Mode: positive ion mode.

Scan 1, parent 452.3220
strong (>30%): 89.0604 [C4H9O2+] 155.0705 [C8H11O3+] 163.1332 [C8H19O3+] 145.1226 [C8H17O2+]
medium (5-30%): 217.1075 [C10H17O5+] 107.0708 [C4H11O3+] 157.0862 [C8H13O3+] 173.0812 [C8H13O4+] 317.1962 57.0707 [C4H9+] 111.0445 [C6H7O2+] 101.0967 [C6H13O+] 261.1335 255.1595
weak (<5%): 156.0739 73.0656 [C4H9O+] 164.1366 83.0862 [C6H11+] 55.0550 146.1263 186.0915 90.0634 199.0967 388.1116 218.1115 273.1695 318.1995 129.0550 59.0500 119.0860 319.1465 172.1162 201.1122 95.0860 220.0667 67.0550
Bis[2-(2-butoxyethoxy)ethyl] hexandioate, CCCCOCCOCCOC(=O)CCCCC(=O)OCCOCCOCCCC or a close isomer (C22H42O8, [M+NH4]+). RT = 29.0 min.
Candidates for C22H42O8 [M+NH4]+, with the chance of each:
  Bis[2-(2-butoxyethoxy)ethyl] hexandioate, CCCCOCCOCCOC(=O)CCCCC(=O)OCCOCCOCCCC, p=0.35
  bis[2-(2-butoxyethoxy)ethyl] 2-propylpropanedioate, CCCCOCCOCCOC(=O)C(CCC)C(=O)OCCOCCOCCCC, p=0.03
  other, p=0.62

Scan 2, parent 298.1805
strong (>30%): 281.1541 [C19H21O2+ (NH3 lost)] 263.1435 [C19H19O+ (H2O + NH3 lost)]
medium (5-30%): 282.1577 255.0695 264.1469 109.1017 [C8H13+] 95.0863 [C7H11+] 279.2320
weak (<5%): 149.1330 [C11H17+] 69.0707 [C5H9+] 83.0863 [C6H11+] 57.0708 123.1174 121.1018 81.0706 171.1047 135.1169 174.0913 137.0965 97.1018 284.1344 139.1121 71.0864 111.1173 130.0685 203.0936 276.0801 151.1481 137.1328 233.2279 280.2346 261.2221 107.0856 203.1800 111.0806 268.2641
Ion formula C19H24NO2+; adduct and structure open. RT = 28.8 min

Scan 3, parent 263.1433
strong (>30%): 263.1434 [C19H19O+ precursor]
medium (5-30%): 119.0860 [C9H11+] 185.0965 [C13H13O+ (C6H6 lost)] 235.1485 [C18H19+ (CO lost)]
weak (<5%): 248.1203 [C18H16O+•] 193.1016 [C15H13+ (C4H6O lost)] 172.0760 91.0549 [C7H7+] 220.1252 [C17H16+•] 116.0533 172.1156 57.0707 [C4H9+] 157.0890 179.0859 [C14H11+ (C5H8O lost)] 236.1517 157.1019 [C12H13+] 207.1173 [C16H15+ (C3H4O lost)] 249.1227 129.0704 [C10H9+] 120.0893 105.0704 [C8H9+] 221.1320 95.0862 [C7H11+] 186.1008 206.1098 221.0964 [C16H13O+ (C3H6 lost)] 210.0864 173.0114
Best ion formula, uncertain: C19H19O+. RT = 28.7 min

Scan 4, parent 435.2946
strong (>30%): 89.0604 [C4H9O2+] 155.0706 [C8H11O3+] 163.1332 [C8H19O3+ (piece *OCCOCCOCCCC)] 145.1226 [C8H17O2+ (piece *CCOCCOCCCC)]
medium (5-30%): 107.0709 [C4H11O3+] 173.0812 [C8H13O4+] 157.0863 [C8H13O3+] 217.1075 [C10H17O5+] 111.0445 [C6H7O2+] 101.0967 [C6H13O+ (piece *CCOCCCC)] 98.9848 261.1335 [C12H21O6+] 119.0859 317.1965 [C16H29O6+ (piece *CCOC(=O)CCCCC(=O)OCCOCCOCCCC)] 83.0862 [C6H11+] 156.0738 73.0655 [C4H9O+ (piece *OCCCC)]
weak (<5%): 186.0913 172.1161 164.1366 255.1598 129.0548 [C6H9O3+] 199.0974 [C10H15O4+] 90.0636 417.1414 123.0809 174.0929 113.0600 [C6H9O2+] 218.0640 116.0534 401.1244 67.0550 [C5H7+] 109.1017 95.0863 139.0758 [C8H11O2+] 273.1699
[M+H]+, C22H42O8, CCCCOCCOCCOC(=O)CCCCC(=O)OCCOCCOCCCC, Bis[2-(2-butoxyethoxy)ethyl] hexandioate [level 2]. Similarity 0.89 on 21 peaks. RT = 29.0 min

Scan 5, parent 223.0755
strong (>30%): 167.0859 [C13H11+ (C2O2 lost)] 195.0809 [C14H11O+ (CO lost)] 223.0761 [C15H11O2+ precursor]
medium (5-30%): 149.0237 168.0892 196.0844 179.0860 [C14H11+ (CO2 lost)] 205.0771 172.0760 167.9941 145.0288 [C9H5O2+ (C6H6 lost)] 173.0795 181.0651 [C13H9O+ (C2H2O lost)] 177.0551
weak (<5%): 178.0778 177.0704 [C14H9+ (CH2O2 lost)] 56.9656 105.0339 57.0707 165.0697 194.0732 153.0703 119.0861 169.0350 195.1165 95.0863 109.1016 121.0175 152.0618 121.1015 159.0443 166.0589 107.0861 194.1264 69.0706 83.0863
Ion formula C15H11O2+; adduct and structure open. RT = 29.1 min

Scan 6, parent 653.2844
strong (>30%): 335.1428 250.0536 319.1479 190.0866 [C11H12NO2+]
medium (5-30%): 186.0917 [C12H12NO+] 320.1511 487.2298 336.1456 653.2823 [C36H40F3N2O6+ precursor] 202.0865 [C12H12NO2+] 262.0727 458.1917
weak (<5%): 162.0916 [C10H12NO+] 174.0916 222.0584 [C8H10F2NO4+] 251.0569 251.0856 333.1273 321.1468 204.0478 318.1399 191.0903 187.0953 495.1441 488.2338 607.2426 171.1041 172.0755 234.0584 608.2308 333.1644 506.1354 334.1665 203.0924 175.0631 170.0968
Level 4: C36H39F3N2O6 | [M+H]+. RT = 28.5 min

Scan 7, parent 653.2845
strong (>30%): 319.1481 186.0917 [C12H12NO+] 250.0536 190.0866 [C11H12NO2+] 86.0971 [C5H12N+] 335.1430
medium (5-30%): 84.0815 [C5H10N+] 171.1046 317.1324 72.0452 [C3H6NO+] 320.1513 202.0867 [C12H12NO2+] 187.0955 318.1375 [C14H21FNO6+] 174.0916 222.0585 [C8H10F2NO4+] 172.0759 [C11H10NO+] 162.0917 [C10H12NO+] 204.0479 [C8H8F2NO3+] 458.1914 487.2271 323.1465 336.1443 251.0562
weak (<5%): 191.0908 333.1293 170.0965 203.0926 83.0736 157.0886 172.1085 57.0707 234.0595 206.0640 89.0604 87.1005
Ion C36H40F3N2O6+; neutral C36H39F3N2O6, RDBE 17; structure open. RT = 29.1 min

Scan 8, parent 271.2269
strong (>30%): 95.0862 [C7H11+] 109.1017 [C8H13+] 83.0862 [C6H11+] 81.0706 [C6H9+] 69.0707 [C5H9+] 123.1172 [C9H15+] 97.1018 [C7H13+] 135.1171 [C10H15+]
medium (5-30%): 111.1173 [C8H15+] 121.1016 [C9H13+] 57.0707 [C4H9+] 67.0550 [C5H7+] 207.2111 [C15H27+ (CH2O2 + H2O lost)] 137.1327 [C10H17+] 240.2327 217.1954 [C16H25+ (3 H2O lost)] 205.1954 [C15H25+ (CH6O3 lost)] 71.0499 [C4H7O+] 71.0863 [C5H11+] 72.0452 271.2282 [C16H31O3+ precursor] 107.0861 [C8H11+] 151.1485 [C11H19+] 235.2062 [C16H27O+ (2 H2O lost)] 97.0655 [C6H9O+] 149.1327 [C11H17+] 93.0707 [C7H9+] 147.1172 [C11H15+] 161.1326 55.0550 [C4H7+] 125.1327 [C9H17+] 99.0812 [C6H11O+] 85.1018 [C6H13+] 85.0654 [C5H9O+] 133.1014 [C10H13+] 96.0895
Ion formula C16H31O3+; adduct and structure open. Class: Fatty Acyls. RT = 28.8 min

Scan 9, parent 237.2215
strong (>30%): 57.0707 [C4H9+] 180.1103 219.0896
medium (5-30%): 179.1070 219.2112 [C16H27+ (H2O lost)] 83.0863 [C6H11+] 237.2198 [C16H29O+ precursor] 209.0938 69.0706 [C5H9+] 121.1016 [C9H13+] 135.1171 [C10H15+] 215.1302 81.0706 [C6H9+] 58.0741 95.0862 [C7H11+] 109.1018 [C8H13+] 181.1119 149.1329 [C11H17+ (C5H12O lost)] 222.0459 89.0604 161.0126 97.1019 [C7H13+] 186.0917 107.0862 [C8H11+] 123.1172 [C9H15+] 173.1014 163.1484 [C12H19+ (C4H10O lost)] 157.0888 55.0551 [C4H7+] 175.0644 131.0860 179.0232 137.1329 [C10H17+] 93.0707 [C7H9+] 177.1644 [C13H21+ (C3H8O lost)] 191.1068
Ion formula C16H29O+; adduct and structure open. RT = 29.1 min

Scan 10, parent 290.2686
strong (>30%): 219.2112 [C16H27+ (H9NO3 lost)] 124.0219 237.2217 [C16H29O+ (2 H2O + NH3 lost)] 57.0708 [C4H9+] 83.0862 [C6H11+] 71.0864 [C5H11+] 149.1328 [C11H17+] 95.0862 [C7H11+] 109.1017 [C8H13+] 135.1172 [C10H15+] 69.0707 [C5H9+] 81.0706 [C6H9+] 121.1017 [C9H13+] 121.0288 97.1018 [C7H13+] 123.1173 [C9H15+]
medium (5-30%): 163.1483 85.1019 [C6H13+] 276.0563 139.1120 [C9H15O+] 146.0604 153.1277 [C10H17O+] 125.0965 [C8H13O+] 107.0860 [C8H11+] 97.0654 [C6H9O+] 118.0656 137.1329 [C10H17+] 84.0815 111.1173 [C8H15+] 86.0971 206.0275 167.1436 111.0809 [C7H11O+] 119.0862 [C9H11+] 142.0653 88.0223
Likely formula C16H32O3 ([M+NH4]+, ion C16H36NO3+). RT = 29.0 min.
Candidates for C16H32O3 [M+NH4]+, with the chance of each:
  16-hydroxypalmitic acid, O=C(O)CCCCCCCCCCCCCCCO, p=0.14
  Hexadecanoic acid, 8-hydroxy-, (S)-, CCCCCCCCC(O)CCCCCCC(=O)O, p=0.03
  other, p=0.83

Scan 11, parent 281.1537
strong (>30%): 263.1434 [C19H19O+ (H2O lost)]
medium (5-30%): 281.1539 [C19H21O2+ precursor] 264.1468
weak (<5%): 119.0859 185.0961 235.1484
Ion formula C19H21O2+; adduct and structure open. RT = 28.8 min

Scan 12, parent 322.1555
strong (>30%): 157.0889 [C11H11N+•] 172.0760 [C11H10NO+] 84.0815 [C5H10N+] 158.0924 173.0795
medium (5-30%): 171.1044 85.0848 306.1214 159.0959 170.0966 174.0818 172.1076 223.0456 173.1111 307.1247
Ion formula C19H20N3O2+; adduct and structure open. RT = 28.5 min

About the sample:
Source given for the study: environmental samples
This injection: method: amino acid targeted analysis; material: fracking fluid
Dataset: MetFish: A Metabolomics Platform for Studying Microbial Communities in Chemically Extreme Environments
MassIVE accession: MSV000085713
